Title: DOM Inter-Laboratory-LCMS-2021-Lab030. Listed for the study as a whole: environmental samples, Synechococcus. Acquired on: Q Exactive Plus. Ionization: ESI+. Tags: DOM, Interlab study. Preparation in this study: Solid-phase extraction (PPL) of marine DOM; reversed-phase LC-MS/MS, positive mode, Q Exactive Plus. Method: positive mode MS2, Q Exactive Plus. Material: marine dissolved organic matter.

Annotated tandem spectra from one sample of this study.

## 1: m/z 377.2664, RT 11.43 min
261.1835	100	C17H25O2+
345.2404	66	C22H33O3+ loss of CH4O
231.1577	31	C12H23O4+
191.1056	31	C12H15O2+
85.0643	27	C5H9O+
135.1160	26	C10H15+
377.2656	24	C23H37O4+ precursor
57.0699	18	C4H9+
153.1265	18	C10H17O+
69.0696	11	C5H9+
81.0694	9	C6H9+
317.2463	9	C21H33O2+ loss of C2H4O2
203.1421	9	C14H19O+
107.0848	8	C8H11+
97.0642	8	C6H9O+
95.0850	8	C7H11+
163.1107	7	C11H15O+
93.0694	6	C7H9+
Annotation: The ion is C23H37O4+.

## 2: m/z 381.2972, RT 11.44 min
381.2978	100	C23H41O4+ precursor
95.0850	42	C7H11+
69.0696	38	C5H9+
83.0850	37	C6H11+
81.0694	35	C6H9+
97.1006	28	C7H13+
109.1006	25	C8H13+
67.0540	21	C5H7+
265.2512	20	C18H33O+
121.1005	18	C9H13+
55.0543	16	C4H7+
135.1160	15	C10H15+
57.0699	12	C4H9+
111.1162	10	C8H15+
123.1161	9	C9H15+
93.0694	9	C7H9+
107.0849	8	C8H11+
247.2406	7	C18H31+
Annotation: The ion is C23H41O4+. Class: Glycerolipids.

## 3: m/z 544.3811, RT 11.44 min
159.0644	100	C7H11O4+
95.0850	50	C7H11+
109.1007	41	C8H13+
381.2989	39	C23H41O4+
81.0695	31	C6H9+
121.1005	27	C9H13+
69.0695	25	C5H9+
83.0849	24	C6H11+
135.1162	23	C10H15+
97.1005	20	C7H13+
111.0797	19	C7H11O+
107.0845	19	C8H11+
463.3396	18	C28H47O5+ loss of CH7NO3
149.1311	15	C11H17+
413.3023	11	C27H41O3+
427.3552	11
123.1162	11	C9H15+
93.0695	10	C7H9+
Annotation: C29H54NO8+; most likely C29H50O8 as [M+NH4]+. No structure assigned. Class: Glycerolipids.
